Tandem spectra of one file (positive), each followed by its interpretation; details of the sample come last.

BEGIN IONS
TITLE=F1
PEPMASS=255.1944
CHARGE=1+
237.1843 999 C15H25O2+ (H2O lost)
237.1485 220
227.0917 209
223.0964 243
219.1735 252 C15H23O+ (2 H2O lost)
209.1897 319 C14H25O+ (CH2O2 lost)
195.1376 690 C12H19O2+ (C3H8O lost)
191.1793 257 C14H23+ (CH2O2 + H2O lost)
154.0859 203
153.1382 418
140.1431 436
138.1275 662
109.1009 222 C8H13+ (C7H14O3 lost)
99.0912 346
END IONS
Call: The ion is C15H27O3+. Elutes at 371 s.
Structure candidates for C15H26O3 [M+H]+, most likely first: 3,4-Dihydroxydihydroagarofuran, CC1(C)OC23CC1CCC2(C)CCC(O)C3(C)O 0.15 | CC(C)=CCCC(C)CCCC1(C)OC1C(=O)O 0.06 | Homalomenol C, CC(C)C1CCC2(C)C1C1OC2(O)CCC1(C)O 0.04 | something else 0.75

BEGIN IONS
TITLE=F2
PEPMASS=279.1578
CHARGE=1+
261.2203 36
149.0229 999 C8H5O3+ (C8H18O lost)
137.0959 60 C9H13O+ (C7H10O3 lost)
END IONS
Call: C16H23O4+; most likely C16H22O4 as [M+H]+. No structure assigned. Likely class: Benzene and substituted derivatives. Elutes at 472 s.
Structure candidates for C16H22O4 [M+H]+, most likely first: Dibutyl phthalate, CCCCOC(=O)c1ccccc1C(=O)OCCCC 0.30 | Diisobutyl phthalate, CC(C)COC(=O)c1ccccc1C(=O)OCC(C)C 0.07 | MEHP, CCCCC(CC)COC(=O)c1ccccc1C(=O)O 0.06 | Octyl hydrogen phthalate, CCCCCCCCOC(=O)c1ccccc1C(=O)O 0.05 | something else 0.52

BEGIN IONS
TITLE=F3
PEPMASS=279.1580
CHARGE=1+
279.1578 82 C16H23O4+ precursor
261.2209 30
149.0600 40
149.0230 999 C8H5O3+ (C8H18O lost)
137.0956 49 C9H13O+ (C7H10O3 lost)
121.1011 32
END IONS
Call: The ion is C16H23O4+. Elutes at 406 s.

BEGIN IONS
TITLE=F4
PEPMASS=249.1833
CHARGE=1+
249.1845 999 C16H25O2+ precursor
231.1740 171 C16H23O+ (H2O lost)
231.1376 197
203.1428 107 C14H19O+ (C2H6O lost)
193.1220 93 C12H17O2+ (C4H8 lost)
189.1271 60 C13H17O+ (C3H8O lost)
179.1064 94 C11H15O2+ (C5H10 lost)
175.1114 155 C12H15O+ (C4H10O lost)
161.0957 56 C11H13O+ (C5H12O lost)
151.0750 111 C9H11O2+ (C7H14 lost)
149.0957 90 C10H13O+ (C6H12O lost)
149.0594 111 C9H9O2+ (C7H16 lost)
135.0802 167 C9H11O+ (C7H14O lost)
127.0750 202 C7H11O2+ (C9H14 lost)
END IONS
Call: C16H25O2+; most likely C16H24O2 as [M+H]+. No structure assigned. Elutes at 484 s.

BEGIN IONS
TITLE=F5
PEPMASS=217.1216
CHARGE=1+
217.1218 999 C14H17O2+ precursor
189.1274 23 C13H17O+ (CO lost)
189.0907 158 C12H13O2+ (C2H4 lost)
189.0543 39
175.1115 28 C12H15O+ (C2H2O lost)
161.0959 27 C11H13O+ (C3H4O lost)
161.0595 135 C10H9O2+ (C4H8 lost)
159.1165 9 C12H15+ (C2H2O2 lost)
159.0803 7 C11H11O+ (C3H6O lost)
149.0595 12 C9H9O2+ (C5H8 lost)
147.0802 21 C10H11O+ (C4H6O lost)
135.0803 13 C9H11O+ (C5H6O lost)
133.0645 11 C9H9O+ (C5H8O lost)
95.0486 10 C6H7O+ (C8H10O lost)
END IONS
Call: The ion is C14H17O2+. Elutes at 366 s.

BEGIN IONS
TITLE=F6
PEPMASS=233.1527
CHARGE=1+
233.1522 999 C15H21O2+ precursor
215.1427 99 C15H19O+ (H2O lost)
215.1062 114
205.1219 182 C13H17O2+ (C2H4 lost)
205.0856 27
191.1064 50 C12H15O2+ (C3H6 lost)
187.1115 99 C13H15O+ (C2H6O lost)
177.0907 49 C11H13O2+ (C4H8 lost)
173.0959 22 C12H13O+ (C3H8O lost)
163.1116 53 C11H15O+ (C4H6O lost)
159.0801 48 C11H11O+ (C4H10O lost)
149.0960 29 C10H13O+ (C5H8O lost)
149.0594 250 C9H9O2+ (C6H12 lost)
135.0802 139 C9H11O+ (C6H10O lost)
END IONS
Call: The ion is C15H21O2+. Elutes at 458 s.

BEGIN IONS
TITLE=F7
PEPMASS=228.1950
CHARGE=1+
228.1945 730 C13H26NO2+ precursor
211.1688 220 C13H23O2+ (NH3 lost)
210.1846 762 C13H24NO+ (H2O lost)
193.1581 518 C13H21O+ (H2O + NH3 lost)
175.1476 999 C13H19+ (2 H2O + NH3 lost)
151.1477 173 C11H19+ (C2H7NO2 lost)
147.1165 112 C11H15+ (C2H11NO2 lost)
137.0958 115
133.1008 225 C10H13+ (C3H13NO2 lost)
123.1164 114 C9H15+ (C4H11NO2 lost)
119.0851 138 C9H11+ (C4H15NO2 lost)
109.1007 682 C8H13+ (C5H13NO2 lost)
97.1006 208 C7H13+ (C6H13NO2 lost)
95.0850 675 C7H11+ (C6H15NO2 lost)
END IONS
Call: The ion is C13H26NO2+. Likely class: Fatty Acyls. Elutes at 415 s.

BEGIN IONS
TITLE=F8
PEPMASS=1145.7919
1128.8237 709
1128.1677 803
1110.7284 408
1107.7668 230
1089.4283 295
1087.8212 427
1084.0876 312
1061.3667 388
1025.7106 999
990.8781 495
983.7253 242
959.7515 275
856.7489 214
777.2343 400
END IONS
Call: No confident match or formula. Elutes at 395 s.

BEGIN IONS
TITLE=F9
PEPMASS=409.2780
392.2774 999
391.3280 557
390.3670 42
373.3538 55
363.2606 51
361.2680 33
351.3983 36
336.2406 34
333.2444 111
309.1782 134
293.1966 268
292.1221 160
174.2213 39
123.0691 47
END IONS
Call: Unknown. Elutes at 217 s.

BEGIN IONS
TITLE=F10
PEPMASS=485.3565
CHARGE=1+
485.3568 999 C26H49N2O6+ precursor
411.2341 15
385.2682 25 C20H37N2O5+ (C6H12O lost)
353.1924 21
302.1954 141 C15H28NO5+ (C11H21NO lost)
293.1713 14 C12H25N2O6+ (C14H24 lost)
279.1563 15
221.1142 14
195.0987 20
184.1691 129 C11H22NO+
181.0830 16
128.1066 15 C7H14NO+
123.1164 18 C9H15+
102.0908 266 C5H12NO+
END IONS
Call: C26H49N2O6+; most likely C26H48N2O6 as [M+H]+. No structure assigned. Elutes at 350 s.
Structure candidates for C26H48N2O6 [M+H]+, most likely first: CC1(C)CC(OC(=O)CCC(=O)OC2CC(C)(C)N(CCO)C(C)(C)C2)CC(C)(C)N1CCO 0.49 | CCON1C(C)(C)CC(OC(=O)CCC(=O)OC2CC(C)(C)N(OCC)C(C)(C)C2)CC1(C)C 0.08 | something else 0.43

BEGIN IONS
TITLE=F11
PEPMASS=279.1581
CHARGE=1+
279.1549 415 C16H23O4+ precursor
260.8623 136
243.1381 94 C16H19O2+ (2 H2O lost)
225.1261 81 C16H17O+ (3 H2O lost)
217.1119 77
204.8837 84
149.0228 999 C8H5O3+ (C8H18O lost)
109.9436 87
102.9384 84
END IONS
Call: C16H23O4+; most likely C16H22O4 as [M+H]+. No structure assigned. Elutes at 82 s.
Structure candidates for C16H22O4 [M+H]+, most likely first: Octyl hydrogen phthalate, CCCCCCCCOC(=O)c1ccccc1C(=O)O 0.26 | Diisobutyl phthalate, CC(C)COC(=O)c1ccccc1C(=O)OCC(C)C 0.06 | Dibutyl phthalate, CCCCOC(=O)c1ccccc1C(=O)OCCCC 0.04 | something else 0.64

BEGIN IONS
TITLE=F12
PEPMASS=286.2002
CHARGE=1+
269.1737 999 C15H25O4+ (NH3 lost)
268.1880 592
250.2301 37
240.1046 339
230.0716 53
226.1696 30
222.1902 56
168.1712 68
END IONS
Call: The ion is C15H28NO4+. Elutes at 168 s.

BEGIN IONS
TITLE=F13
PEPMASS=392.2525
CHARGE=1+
392.2529 445 C21H34N3O4+ precursor
374.2425 491 C21H32N3O3+ (H2O lost)
308.1958 999 C16H26N3O3+ (C5H8O lost)
END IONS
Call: C21H34N3O4+; most likely C21H33N3O4 as [M+H]+. No structure assigned. Elutes at 489 s.
Structure candidates for C21H33N3O4 [M+H]+, most likely first: CC(C)(C)C(=O)Nc1cc(NC(=O)C(C)(C)C)c(O)c(NC(=O)C(C)(C)C)c1 (in silico) 0.04 | CC(C)CC(=O)Nc1cc(NC(=O)CC(C)C)c(O)c(NC(=O)CC(C)C)c1 (in silico) 0.04 | CCCCC(=O)Nc1cc(NC(=O)CCCC)c(O)c(NC(=O)CCCC)c1 (in silico) 0.03 | something else 0.89

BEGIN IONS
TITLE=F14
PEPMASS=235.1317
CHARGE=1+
235.1324 999 C14H19O3+ precursor
217.1586 89
217.1218 377 C14H17O2+ (H2O lost)
217.0853 289
189.1270 145 C13H17O+ (CH2O2 lost)
189.0907 65 C12H13O2+ (C2H6O lost)
179.0698 110 C10H11O3+ (C4H8 lost)
177.1272 73 C12H17O+ (C2H2O2 lost)
175.1113 93 C12H15O+ (C2H4O2 lost)
167.0699 241 C9H11O3+ (C5H8 lost)
151.0750 70 C9H11O2+ (C5H8O lost)
149.0593 134 C9H9O2+ (C5H10O lost)
135.0802 98 C9H11O+ (C5H8O2 lost)
113.0593 804 C6H9O2+ (C8H10O lost)
END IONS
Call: C14H19O3+; most likely C14H18O3 as [M+H]+. No structure assigned. Elutes at 219 s.

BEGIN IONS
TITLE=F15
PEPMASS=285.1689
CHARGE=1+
285.1688 999 C15H25O5+ precursor
267.1585 479 C15H23O4+ (H2O lost)
249.1479 101 C15H21O3+ (2 H2O lost)
239.1637 844 C14H23O3+ (CH2O2 lost)
221.1531 156 C14H21O2+ (CH2O2 + H2O lost)
211.1689 104 C13H23O2+ (C2H2O3 lost)
197.0804 153 C10H13O4+ (C5H12O lost)
183.0647 141 C9H11O4+ (C6H14O lost)
175.1477 79 C13H19+ (C2H6O5 lost)
165.0907 124 C10H13O2+ (C5H12O3 lost)
155.0698 77 C8H11O3+ (C7H14O2 lost)
151.1477 146 C11H19+ (C4H6O5 lost)
151.0750 153 C9H11O2+ (C6H14O3 lost)
137.0594 115 C8H9O2+ (C7H16O3 lost)
END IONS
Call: C15H25O5+; most likely C15H24O5 as [M+H]+. No structure assigned. Elutes at 168 s.

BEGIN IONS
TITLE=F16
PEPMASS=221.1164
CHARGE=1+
221.1170 999 C13H17O3+ precursor
203.1424 14
203.1063 83 C13H15O2+ (H2O lost)
193.1219 89 C12H17O2+ (CO lost)
193.0854 40 C11H13O3+ (C2H4 lost)
179.1063 107 C11H15O2+ (C2H2O lost)
175.1114 42 C12H15O+ (CH2O2 lost)
165.0542 215 C9H9O3+ (C4H8 lost)
163.1115 23 C11H15O+ (C2H2O2 lost)
151.0724 28
149.0594 42 C9H9O2+ (C4H8O lost)
139.0724 41
137.0594 49 C8H9O2+ (C5H8O lost)
99.0436 235 C5H7O2+ (C8H10O lost)
END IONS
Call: The ion is C13H17O3+. Elutes at 347 s.

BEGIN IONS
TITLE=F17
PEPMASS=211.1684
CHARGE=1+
211.1688 999 C13H23O2+ precursor
193.1579 60 C13H21O+ (H2O lost)
193.1218 71
165.1633 250 C12H21+ (CH2O2 lost)
151.1113 154 C10H15O+ (C3H8O lost)
141.0906 135 C8H13O2+ (C5H10 lost)
137.0957 124 C9H13O+ (C4H10O lost)
127.0750 244 C7H11O2+ (C6H12 lost)
123.1164 167 C9H15+ (C4H8O2 lost)
123.0801 210 C8H11O+ (C5H12O lost)
109.1008 371 C8H13+ (C5H10O2 lost)
109.0644 104 C7H9O+ (C6H14O lost)
97.1007 91 C7H13+ (C6H10O2 lost)
95.0850 230 C7H11+ (C6H12O2 lost)
END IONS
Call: C13H23O2+; most likely C13H22O2 as [M+H]+. No structure assigned. Elutes at 397 s.
Structure candidates for C13H22O2 [M+H]+, most likely first: 2-heptyl-3,4-dimethyl-2H-furan-5-one, CCCCCCCC1OC(=O)C(C)=C1C 0.17 | 5-methyl-3-(5-methylheptyl)furan-2(5H)-one, CCC(C)CCCCC1=CC(C)OC1=O 0.04 | 3-nonylideneoxolan-2-one, CCCCCCCCC=C1CCOC1=O 0.03 | something else 0.76

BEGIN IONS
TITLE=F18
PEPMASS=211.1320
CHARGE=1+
211.1317 263 C12H19O3+ precursor
193.1219 238 C12H17O2+ (H2O lost)
175.1112 119 C12H15O+ (2 H2O lost)
165.1270 140 C11H17O+ (CH2O2 lost)
151.1113 999 C10H15O+ (C2H4O2 lost)
147.1165 225 C11H15+ (CH2O2 + H2O lost)
137.0958 76 C9H13O+ (C3H6O2 lost)
123.1165 111 C9H15+ (C3H4O3 lost)
123.0800 167 C8H11O+ (C4H8O2 lost)
119.0852 69 C9H11+ (C3H8O3 lost)
109.1007 116 C8H13+ (C4H6O3 lost)
109.0644 68 C7H9O+ (C5H10O2 lost)
107.0851 76 C8H11+ (C4H8O3 lost)
95.0849 74 C7H11+ (C5H8O3 lost)
END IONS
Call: C12H19O3+; most likely C12H18O3 as [M+H]+. No structure assigned. Elutes at 275 s.

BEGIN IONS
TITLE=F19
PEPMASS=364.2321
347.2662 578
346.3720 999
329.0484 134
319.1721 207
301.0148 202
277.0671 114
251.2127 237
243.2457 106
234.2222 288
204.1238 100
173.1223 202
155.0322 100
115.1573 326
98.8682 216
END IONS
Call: Unknown. Elutes at 105 s.

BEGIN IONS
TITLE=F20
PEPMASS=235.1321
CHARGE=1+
235.1327 544 C14H19O3+ precursor
217.1586 68
217.1219 455 C14H17O2+ (H2O lost)
189.1270 200 C13H17O+ (CH2O2 lost)
179.1063 93 C11H15O2+ (C3H4O lost)
179.0698 163 C10H11O3+ (C4H8 lost)
175.1112 82 C12H15O+ (C2H4O2 lost)
167.0699 397 C9H11O3+ (C5H8 lost)
165.0905 117 C10H13O2+ (C4H6O lost)
161.0957 68 C11H13O+ (C3H6O2 lost)
151.0748 80 C9H11O2+ (C5H8O lost)
149.0593 172 C9H9O2+ (C5H10O lost)
135.0800 81 C9H11O+ (C5H8O2 lost)
113.0592 999 C6H9O2+ (C8H10O lost)
END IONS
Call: The ion is C14H19O3+. Elutes at 439 s.

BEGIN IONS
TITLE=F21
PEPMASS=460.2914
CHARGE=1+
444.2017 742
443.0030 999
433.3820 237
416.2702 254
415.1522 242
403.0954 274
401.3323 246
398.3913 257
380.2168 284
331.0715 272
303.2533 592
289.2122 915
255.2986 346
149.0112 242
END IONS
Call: No confident match or formula. Elutes at 124 s.

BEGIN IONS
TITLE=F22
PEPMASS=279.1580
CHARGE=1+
279.1570 154 C16H23O4+ precursor
261.1483 42 C16H21O3+ (H2O lost)
233.1515 47
221.1532 30
221.1149 40
201.0460 52
163.1112 50 C11H15O+ (C5H8O3 lost)
151.1113 31
149.0594 138 C9H9O2+ (C7H14O2 lost)
149.0230 999 C8H5O3+ (C8H18O lost)
137.0959 71 C9H13O+ (C7H10O3 lost)
123.0800 53 C8H11O+ (C8H12O3 lost)
121.1008 41 C9H13+ (C7H10O4 lost)
109.1007 39
END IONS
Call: C16H23O4+; most likely C16H22O4 as [M+H]+. No structure assigned. Elutes at 345 s.
Structure candidates for C16H22O4 [M+H]+, most likely first: Dibutyl phthalate, CCCCOC(=O)c1ccccc1C(=O)OCCCC 0.30 | Diisobutyl phthalate, CC(C)COC(=O)c1ccccc1C(=O)OCC(C)C 0.07 | MEHP, CCCCC(CC)COC(=O)c1ccccc1C(=O)O 0.06 | Octyl hydrogen phthalate, CCCCCCCCOC(=O)c1ccccc1C(=O)O 0.05 | something else 0.52

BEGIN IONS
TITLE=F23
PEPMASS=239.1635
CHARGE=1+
239.1630 854 C14H23O3+ precursor
221.1527 104 C14H21O2+ (H2O lost)
221.1168 123
211.1686 150 C13H23O2+ (CO lost)
193.1216 106 C12H17O2+ (C2H6O lost)
179.1427 999 C12H19O+ (C2H4O2 lost)
161.1320 134 C12H17+ (C2H6O3 lost)
155.0698 181 C8H11O3+ (C6H12 lost)
151.1477 460 C11H19+ (C3H4O3 lost)
137.0958 170 C9H13O+ (C5H10O2 lost)
123.0800 246 C8H11O+ (C6H12O2 lost)
109.1007 190 C8H13+ (C6H10O3 lost)
109.0644 117 C7H9O+ (C7H14O2 lost)
95.0850 243 C7H11+ (C7H12O3 lost)
END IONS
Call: The ion is C14H23O3+. Elutes at 172 s.

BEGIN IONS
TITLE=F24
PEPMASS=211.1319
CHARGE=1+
211.1315 356 C12H19O3+ precursor
193.1218 304 C12H17O2+ (H2O lost)
183.0646 196
175.1114 146 C12H15O+ (2 H2O lost)
165.1268 157 C11H17O+ (CH2O2 lost)
153.0908 79 C9H13O2+ (C3H6O lost)
151.1113 999 C10H15O+ (C2H4O2 lost)
147.1164 232 C11H15+ (CH2O2 + H2O lost)
139.0750 104 C8H11O2+ (C4H8O lost)
137.0958 106 C9H13O+ (C3H6O2 lost)
123.1164 93 C9H15+ (C3H4O3 lost)
123.0800 142 C8H11O+ (C4H8O2 lost)
111.0436 215 C6H7O2+ (C6H12O lost)
107.0851 81 C8H11+ (C4H8O3 lost)
END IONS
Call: C12H19O3+; most likely C12H18O3 as [M+H]+. No structure assigned. Elutes at 211 s.

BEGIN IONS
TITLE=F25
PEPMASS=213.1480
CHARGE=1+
213.1482 999 C12H21O3+ precursor
195.1375 328 C12H19O2+ (H2O lost)
185.1531 374 C11H21O2+ (CO lost)
185.0953 85
177.1277 67 C12H17O+ (2 H2O lost)
167.1425 459 C11H19O+ (CH2O2 lost)
153.0909 50 C9H13O2+ (C3H8O lost)
149.1320 215 C11H17+ (CH2O2 + H2O lost)
139.0020 90
125.0592 47 C7H9O2+ (C5H12O lost)
121.1006 54 C9H13+ (C3H8O3 lost)
119.0487 95
109.1009 70 C8H13+ (C4H8O3 lost)
95.0850 49 C7H11+ (C5H10O3 lost)
END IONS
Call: The ion is C12H21O3+. Elutes at 341 s.

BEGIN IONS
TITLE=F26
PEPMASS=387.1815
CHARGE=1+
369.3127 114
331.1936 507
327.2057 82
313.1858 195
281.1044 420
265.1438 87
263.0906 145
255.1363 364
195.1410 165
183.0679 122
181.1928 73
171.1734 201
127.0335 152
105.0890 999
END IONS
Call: Not annotated. Elutes at 274 s.

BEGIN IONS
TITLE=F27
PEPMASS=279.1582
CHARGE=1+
279.1581 407 C16H23O4+ precursor
263.2058 70
261.2228 78
223.9102 77
221.1119 76
173.1367 95
171.8859 73
164.1050 84
156.9312 87
155.9796 62
155.9762 62
149.0229 999 C8H5O3+ (C8H18O lost)
137.0951 104 C9H13O+ (C7H10O3 lost)
121.1006 87 C9H13+ (C7H10O4 lost)
END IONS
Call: C16H23O4+; most likely C16H22O4 as [M+H]+. No structure assigned. Elutes at 146 s.
Structure candidates for C16H22O4 [M+H]+, most likely first: Dibutyl phthalate, CCCCOC(=O)c1ccccc1C(=O)OCCCC 0.18 | Octyl hydrogen phthalate, CCCCCCCCOC(=O)c1ccccc1C(=O)O 0.03 | Diisobutyl phthalate, CC(C)COC(=O)c1ccccc1C(=O)OCC(C)C 0.03 | something else 0.76

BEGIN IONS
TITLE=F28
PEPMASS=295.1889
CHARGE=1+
295.1880 999 C17H27O4+ precursor
237.1454 81
237.1095 76
221.1508 112
159.1165 125 C12H15+ (C5H12O4 lost)
153.0882 91
149.1317 123 C11H17+ (C6H10O4 lost)
137.0958 193 C9H13O+ (C8H14O3 lost)
123.0801 158 C8H11O+ (C9H16O3 lost)
119.0851 67 C9H11+ (C8H16O4 lost)
109.1008 123 C8H13+ (C9H14O4 lost)
99.0436 127 C5H7O2+ (C12H20O2 lost)
97.0643 65 C6H9O+ (C11H18O3 lost)
95.0850 98 C7H11+
END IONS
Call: The ion is C17H27O4+. Elutes at 303 s.

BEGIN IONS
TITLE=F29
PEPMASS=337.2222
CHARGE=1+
320.1959 765 C17H26N3O3+ (NH3 lost)
319.1858 234
292.2015 999 C16H26N3O2+ (CH3NO lost)
279.1552 231
253.1372 480
221.1507 550 C12H19N3O+•
151.1479 225 C11H19+ (C6H10N4O3 lost)
149.0594 348 C9H9O2+ (C8H20N4O lost)
137.0960 294 C9H13O+
123.1166 316 C9H15+
123.0801 349 C8H11O+
121.1010 299 C9H13+
109.1009 362 C8H13+
95.0849 293 C7H11+
END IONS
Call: Formula C17H28N4O3 ([M+H]+), rings plus double bonds: 6. No structure assigned. Elutes at 378 s.

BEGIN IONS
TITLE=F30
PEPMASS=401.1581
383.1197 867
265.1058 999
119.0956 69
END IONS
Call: Unknown. Elutes at 371 s.

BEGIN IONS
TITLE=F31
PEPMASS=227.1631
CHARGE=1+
227.1604 999
209.1530 563 C13H21O2+ (H2O lost)
191.1062 428
180.1377 567
169.0855 563 C9H13O3+ (C4H10 lost)
167.1064 588 C10H15O2+ (C3H8O lost)
153.0907 537 C9H13O2+ (C4H10O lost)
151.1476 552 C11H19+ (C2H4O3 lost)
139.0751 456 C8H11O2+ (C5H12O lost)
123.1163 574 C9H15+ (C4H8O3 lost)
123.0800 715 C8H11O+ (C5H12O2 lost)
121.1007 551 C9H13+ (C4H10O3 lost)
109.1007 647 C8H13+ (C5H10O3 lost)
95.0849 496 C7H11+ (C6H12O3 lost)
END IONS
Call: The ion is C13H23O3+. Elutes at 225 s.

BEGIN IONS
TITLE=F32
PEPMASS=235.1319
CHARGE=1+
235.1323 999 C14H19O3+ precursor
217.1586 55
217.1218 349 C14H17O2+ (H2O lost)
217.0848 64
193.1219 53 C12H17O2+ (C2H2O lost)
189.1271 130 C13H17O+ (CH2O2 lost)
179.0699 113 C10H11O3+ (C4H8 lost)
177.1270 46 C12H17O+ (C2H2O2 lost)
175.1112 61 C12H15O+ (C2H4O2 lost)
167.0699 131 C9H11O3+ (C5H8 lost)
149.0594 85 C9H9O2+ (C5H10O lost)
135.0800 41 C9H11O+ (C5H8O2 lost)
123.0799 38 C8H11O+ (C6H8O2 lost)
113.0593 634 C6H9O2+ (C8H10O lost)
END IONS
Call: The ion is C14H19O3+. Elutes at 315 s.

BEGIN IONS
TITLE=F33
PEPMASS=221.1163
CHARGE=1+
221.1167 999 C13H17O3+ precursor
203.1061 32 C13H15O2+ (H2O lost)
193.1217 181 C12H17O2+ (CO lost)
179.1062 270 C11H15O2+ (C2H2O lost)
175.1113 44 C12H15O+ (CH2O2 lost)
165.0911 22 C10H13O2+ (C3H4O lost)
165.0541 418 C9H9O3+ (C4H8 lost)
161.0957 22 C11H13O+ (C2H4O2 lost)
151.1113 30 C10H15O+ (C3H2O2 lost)
151.0749 41 C9H11O2+ (C4H6O lost)
147.0801 27 C10H11O+ (C3H6O2 lost)
137.0594 137 C8H9O2+ (C5H8O lost)
133.1008 18 C10H13+ (C3H4O3 lost)
125.0593 22 C7H9O2+ (C6H8O lost)
END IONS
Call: The ion is C13H17O3+. Elutes at 473 s.

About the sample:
Species: Homo sapiens
MS platform: LTQ Orbitrap Velos
Study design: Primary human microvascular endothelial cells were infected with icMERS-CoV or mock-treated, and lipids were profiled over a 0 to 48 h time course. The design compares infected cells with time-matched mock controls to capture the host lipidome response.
Sample: extract: MPLEx chloroform phase (lipids); time: 12 h; treatment: mock infection; material: primary human microvascular endothelial cells; method: lipidomics, positive mode, HSS T3 column, LTQ Orbitrap Velos
Data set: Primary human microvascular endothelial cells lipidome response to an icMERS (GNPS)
Keywords: omics, lipidomics, MERS-CoV
Accession: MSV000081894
